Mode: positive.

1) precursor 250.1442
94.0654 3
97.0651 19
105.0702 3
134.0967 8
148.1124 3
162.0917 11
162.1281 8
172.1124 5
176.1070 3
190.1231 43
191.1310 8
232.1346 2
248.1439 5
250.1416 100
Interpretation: Unknown. Retention 7.1 min.

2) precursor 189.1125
79.0546 13 C6H7+
87.0807 5 C5H11O+
97.0650 23 C6H9O+
97.1014 11 C7H13+
105.0700 5 C8H9+
111.0806 82 C7H11O+
119.0859 5
125.0599 17 C7H9O2+
125.0963 5 C8H13O+
129.0912 28 C7H13O2+
143.0706 100 C7H11O3+
147.0808 7
157.0863 11 C8H13O3+
161.0600 6
161.0964 4
171.1171 5
175.0968 16 C8H15O4+
Interpretation: Ion C9H17O4+, likely [M+H]+ of C9H16O4; structure open. Estimated probability 0.98. Retention 7.1 min.

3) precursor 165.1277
81.0702 5 C6H9+
91.0544 6 C7H7+
93.0701 4 C7H9+
95.0493 72 C6H7O+
95.0857 5 C7H11+
105.0700 10 C8H9+
107.0857 11 C8H11+
109.0650 23 C7H9O+
109.1013 4 C8H13+
119.0857 13 C9H11+
121.1014 4 C9H13+
123.0806 8 C8H11O+
137.0963 7 C9H13O+
147.0806 7
147.1171 10 C11H15+
165.1277 100 C11H17O+ (precursor)
Interpretation: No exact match. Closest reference: Cashmeran, CC1C(C)(C)C2=C(C(=O)CCC2)C1(C)C ([M+H]+ 207.1743), shifted by -42.0470 (-C3H6). Formula C11H16O, [M+H]+. Treat the relationship as a lead only. Retention 7.1 min.

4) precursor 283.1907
85.0650 7 C5H9O+
107.0858 7 C8H11+
119.0859 6 C9H11+
121.1015 8 C9H13+
123.0808 11 C8H11O+
131.0858 8 C10H11+
135.0806 7 C9H11O+
145.1016 8 C11H13+
149.0965 14 C10H13O+
151.0758 100 C9H11O2+
163.0759 6
165.0915 7 C10H13O2+
173.0966 6
173.1331 8 C13H17+
177.0916 21
187.1488 8 C14H19+
189.1279 33 C13H17O+
191.1071 6
195.1019 12 C11H15O3+
205.1230 7 C13H17O2+
207.1385 46 C13H19O2+
215.1438 8 C15H19O+
219.1020 7
233.1542 20 C15H21O2+
251.1282 6
251.1648 71 C15H23O3+
265.1805 27 C16H25O3+
283.1912 12 C16H27O4+ (precursor)
Interpretation: Ion formula C16H27O4+; adduct and structure open. Estimated probability 0.97. Retention 7.1 min.

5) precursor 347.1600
241.0977 52 C14H13N2O2+
255.1134 25 C15H15N2O2+
283.1081 100 C16H15N2O3+
287.0846 5
315.1339 20 C17H19N2O4+
Interpretation: Ion C18H23N2O5+, likely [M+H]+ of C18H22N2O5; structure open. Estimated probability 0.91. Retention 7.1 min.

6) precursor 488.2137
103.0392 6 C4H7O3+
113.0236 35 C5H5O3+
149.0238 53 C8H5O3+
171.0657 100 C8H11O4+
189.0763 8 C8H13O5+
207.0658 33 C11H11O4+
247.1180 29 C11H19O6+
265.1074 30 C14H17O5+
488.2200 9
Interpretation: Ion C22H34NO11+, likely [M+NH4]+ of C22H30O11; structure open. Class: Carboxylic acids and derivatives. Estimated probability 0.91. Retention 7.1 min.

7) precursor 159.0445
103.0545 59 C8H7+
131.0495 100 C9H7O+
131.0858 8
159.0446 55 C10H7O2+ (precursor)
Interpretation: Ion formula C10H7O2+; adduct and structure open. Estimated probability 1.00. Retention 7.3 min.

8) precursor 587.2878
299.1391 17 C17H19N2O3+
333.1837 21 C21H23N3O+•
346.1925 36 C22H24N3O+
348.2079 43 C22H26N3O+
392.1966 20 C23H26N3O3+
405.2047 9
406.2138 28 C24H28N3O3+
421.2372 25 C27H33O4+
447.2164 9
464.2192 100 C26H30N3O5+
465.2270 63 C28H33O6+
587.2935 44 C33H39N4O6+ (precursor)
Interpretation: Ion C33H39N4O6+, likely [M+H]+ of C33H38N4O6; structure open. Estimated probability 0.98. Retention 7.3 min.
Chance of each structure for C33H38N4O6 [M+H]+: C=CC1=C(C)C(Cc2[nH]c(C=c3[nH]c(=CC4=NC(=O)C(C)C4=CC)c(C)c3CCC(=O)O)c(CCC(=O)O)c2C)NC1=O: 46% | none of these: 54%

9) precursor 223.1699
79.0546 10 C6H7+
81.0703 13 C6H9+
91.0544 5 C7H7+
93.0702 27 C7H9+
95.0858 16 C7H11+
105.0702 4 C8H9+
107.0858 44 C8H11+
109.1015 14 C8H13+
117.0701 4 C9H9+
119.0859 6 C9H11+
121.1015 15 C9H13+
131.0859 14
133.1015 6 C10H13+
135.0808 10 C9H11O+
145.1016 6 C11H13+
147.1172 9 C11H15+
149.0967 11 C10H13O+
149.1329 100 C11H17+
163.0758 5
163.1122 6 C11H15O+
163.1486 21 C12H19+
173.1330 32 C13H17+
191.1436 47 C13H19O+
223.1697 14 C14H23O2+ (precursor)
Interpretation: Ion formula C14H23O2+; adduct and structure open. Estimated probability 1.00. Retention 7.4 min.

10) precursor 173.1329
81.0703 13 C6H9+
91.0544 6 C7H7+
95.0858 8 C7H11+
100.0761 3
105.0704 5 C8H9+
109.1013 4 C8H13+
113.0601 6
117.0701 13 C9H9+
119.0859 3 C9H11+
122.0195 13
129.0701 4 C10H9+
131.0859 80 C10H11+
132.0037 4
141.0914 4
145.0650 4
145.1014 23 C11H13+
150.0146 15
158.1093 4
173.1330 100 C13H17+ (precursor)
Interpretation: Ion formula C13H17+; adduct and structure open. Estimated probability 0.99. Retention 7.4 min.

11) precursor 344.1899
79.0546 10 C6H7+
81.0702 16 C6H9+
91.0544 7 C7H7+
93.0701 26 C7H9+
95.0858 17 C7H11+
105.0702 7 C8H9+
107.0858 41 C8H11+
109.1015 14 C8H13+
119.0858 10 C9H11+
121.0651 8 C8H9O+
121.1015 14 C9H13+
122.0273 14 C3H8NO2S+
131.0859 21 C10H11+
133.1015 11 C10H13+
135.0808 10 C9H11O+
145.1016 7 C11H13+
147.1172 21 C11H15+
149.0968 10 C10H13O+
149.1329 100 C11H17+
161.1330 7 C12H17+
163.1486 22 C12H19+
173.1330 56 C13H17+
189.1279 28 C13H17O+
191.1435 62 C13H19O+
195.1207 6 C12H19S+
223.1159 7 C13H19OS+
223.1699 23 C14H23O2+
344.1899 13 C17H30NO4S+ (precursor)
Interpretation: Best ion formula, uncertain: C17H30NO4S+. Estimated probability 0.84. Retention 7.4 min.

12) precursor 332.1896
79.0545 6 C6H7+
81.0702 35 C6H9+
83.0858 9 C6H11+
85.0650 6 C5H9O+
93.0701 11 C7H9+
95.0857 15 C7H11+
105.0701 20 C8H9+
107.0857 27 C8H11+
109.0650 8 C7H9O+
119.0164 5 C4H7O2S+
119.0858 15 C9H11+
121.1014 35 C9H13+
123.0807 8 C8H11O+
123.1170 53 C9H15+
129.0912 7 C7H13O2+
135.1170 8 C10H15+
136.0430 12 C4H10NO2S+
137.1327 12 C10H17+
141.0912 17 C8H13O2+
147.1171 100 C11H15+
153.0736 11 C9H13S+
163.1121 11 C11H15O+
165.1278 98 C11H17O+
179.0892 36 C11H15S+
197.0999 30 C11H17OS+
197.1539 33 C12H21O2+
315.1626 10 C16H27O4S+
332.1895 19 C16H30NO4S+ (precursor)
Interpretation: Best ion formula, uncertain: C16H30NO4S+. Estimated probability 0.87. Retention 7.4 min.

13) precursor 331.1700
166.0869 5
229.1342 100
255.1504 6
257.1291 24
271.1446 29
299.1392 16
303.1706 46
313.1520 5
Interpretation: Not annotated. Retention 7.5 min.

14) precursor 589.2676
174.0915 4 C11H12NO+
241.1343 31 C15H17N2O+
243.1139 8 C14H15N2O2+
269.1291 24 C16H17N2O2+
285.1234 5 C16H17N2O3+
327.1346 29 C18H19N2O4+
329.1503 15 C18H21N2O4+
535.2343 5 C32H31N4O4+
543.2626 7 C31H35N4O5+
553.2455 14 C32H33N4O5+
571.2567 100 C32H35N4O6+
Interpretation: Ion C32H37N4O7+, likely [M+H]+ of C32H36N4O7; structure open. Estimated probability 0.97. Retention 7.5 min.

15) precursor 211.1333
81.0338 13 C5H5O+
81.0702 21 C6H9+
91.0545 17 C7H7+
93.0702 19 C7H9+
95.0494 15 C6H7O+
95.0857 33 C7H11+
99.0444 14 C5H7O2+
105.0702 25 C8H9+
107.0858 39 C8H11+
109.0650 23 C7H9O+
109.1015 22 C8H13+
119.0858 35 C9H11+
121.0651 38 C8H9O+
121.1015 94 C9H13+
123.0445 10 C7H7O2+
123.0807 23 C8H11O+
123.1171 41 C9H15+
133.1015 82 C10H13+
137.0602 19 C8H9O2+
137.0965 77 C9H13O+
151.0759 43 C9H11O2+
151.1121 100 C10H15O+
161.0965 38 C11H13O+
175.1118 10 C12H15O+
179.0716 13
179.1069 62 C11H15O2+
193.1225 22 C12H17O2+
211.1333 22 C12H19O3+ (precursor)
Interpretation: Ion formula C12H19O3+; adduct and structure open. Estimated probability 1.00. Retention 7.5 min.

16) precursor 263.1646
81.0702 6 C6H9+
93.0702 5 C7H9+
105.0701 6 C8H9+
107.0858 7 C8H11+
119.0859 10 C9H11+
133.1015 9 C10H13+
135.0807 6 C9H11O+
143.0858 7 C11H11+
145.1014 6 C11H13+
147.0807 12 C10H11O+
157.1015 10 C12H13+
159.1172 7 C12H15+
161.0964 12 C11H13O+
175.1118 6 C12H15O+
185.0965 8 C13H13O+
185.1328 6 C14H17+
189.0914 13 C12H13O2+
191.0705 9 C11H11O3+
203.1071 12 C13H15O2+
203.1435 11 C14H19O+
207.1021 7 C12H15O3+
214.1165 5
217.1226 5 C14H17O2+
217.1596 5 C15H21O+
231.1016 5
245.1177 6
245.1543 13 C16H21O2+
263.1646 100 C16H23O3+ (precursor)
Interpretation: Ion formula C16H23O3+; adduct and structure open. Estimated probability 1.00. Retention 7.6 min.

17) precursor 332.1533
81.0703 5 C6H9+
83.0495 8 C5H7O+
85.0651 7 C5H9O+
93.0702 15 C7H9+
95.0495 5 C6H7O+
95.0858 64 C7H11+
109.0652 4 C7H9O+
109.1015 75 C8H13+
119.0858 16 C9H11+
122.0273 13 C3H8NO2S+
127.0758 5 C7H11O2+
130.0502 7 C5H8NO3+
137.0601 52 C8H9O2+
137.0964 100 C9H13O+
162.0224 9 C5H8NO3S+
164.0382 7 C5H10NO3S+
169.1227 40 C10H17O2+
171.0843 5 C9H15OS+
183.0657 10 C9H11O4+
194.1004 6 C11H16NS+
195.0841 7 C11H15OS+
197.0813 22 C10H13O4+
240.1058 5 C12H18NO2S+
251.0915 5
258.1170 4 C12H20NO3S+
283.1179 6
Interpretation: Ion C15H26NO5S+, likely [M+H]+ of C15H25NO5S; structure open. Estimated probability 0.92. Retention 7.6 min.
Chance of each structure for C15H25NO5S [M+H]+: CCC=CCCC(CC(=O)OC)SCC(NC(C)=O)C(=O)O (in silico): 12% | none of these: 88%

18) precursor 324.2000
81.0701 6 C6H9+
91.0543 6 C7H7+
93.0700 6 C7H9+
95.0859 6 C7H11+
101.0598 4 C5H9O2+
105.0371 12 C4H9OS+
105.0700 6 C8H9+
109.1015 5 C8H13+
119.0859 10 C9H11+
121.1017 6 C9H13+
122.0633 8 C4H12NOS+
129.0548 7
131.0858 5 C10H11+
133.1014 18 C10H13+
147.1174 5 C11H15+
171.1170 5 C13H15+
175.1487 17 C13H19+
232.0962 8
260.0924 5
260.2013 100 C17H26NO+
274.1844 4 C14H28NO2S+
289.1440 7
289.1799 8
292.1189 15
292.1561 8
307.1539 7
307.1910 6
324.1955 12
Interpretation: Ion formula C18H30NO2S+; adduct and structure open. Estimated probability 0.97. Retention 7.6 min.

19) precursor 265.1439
93.0702 17 C7H9+
105.0702 20 C8H9+
107.0858 24 C8H11+
119.0857 27 C9H11+
121.1014 20 C9H13+
131.0858 30 C10H11+
133.1015 18 C10H13+
135.0807 17 C9H11O+
145.1016 39 C11H13+
149.0965 22 C10H13O+
159.0812 23 C11H11O+
159.1174 36 C12H15+
161.0970 18 C11H13O+
163.1121 22 C11H15O+
173.0965 35 C12H13O+
173.1325 17 C13H17+
177.0917 19 C11H13O2+
177.1274 19 C12H17O+
187.1121 43 C13H15O+
191.0705 21 C11H11O3+
191.1072 95 C12H15O2+
205.0862 19 C12H13O3+
205.1232 73 C13H17O2+
219.1386 39 C14H19O2+
233.1171 39 C14H17O3+
247.1331 47 C15H19O3+
247.1700 23
265.1438 100 C15H21O4+ (precursor)
Interpretation: Ion formula C15H21O4+; adduct and structure open. Estimated probability 1.00. Retention 7.7 min.

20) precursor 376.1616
79.0545 11 C6H7+
81.0702 35 C6H9+
93.0700 31 C7H9+
95.0857 49 C7H11+
105.0700 11 C8H9+
107.0857 50 C8H11+
109.1014 22 C8H13+
119.0857 10 C9H11+
121.0650 12 C8H9O+
121.1013 15 C9H13+
131.0857 14 C10H11+
133.1014 11 C10H13+
135.0806 13 C9H11O+
145.1015 10 C11H13+
147.1171 36 C11H15+
149.0965 17 C10H13O+
149.1328 100 C11H17+
151.9837 22 C3H6NO2S2+
153.0371 35 C8H9OS+
153.9993 23 C3H8NO2S2+
163.1484 33 C12H19+
173.1328 43 C13H17+
181.1048 14 C11H17S+
189.1277 12 C13H17O+
191.1433 86 C13H19O+
223.1156 14 C13H19OS+
223.1696 28 C14H23O2+
255.1416 13 C14H23O2S+
Interpretation: Ion C17H30NO4S2+, likely [M+H]+ of C17H29NO4S2; structure open. Estimated probability 0.95. Retention 7.8 min.

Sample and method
Source given for the study: environmental samples
Mass spectrometer: Q Exactive
Run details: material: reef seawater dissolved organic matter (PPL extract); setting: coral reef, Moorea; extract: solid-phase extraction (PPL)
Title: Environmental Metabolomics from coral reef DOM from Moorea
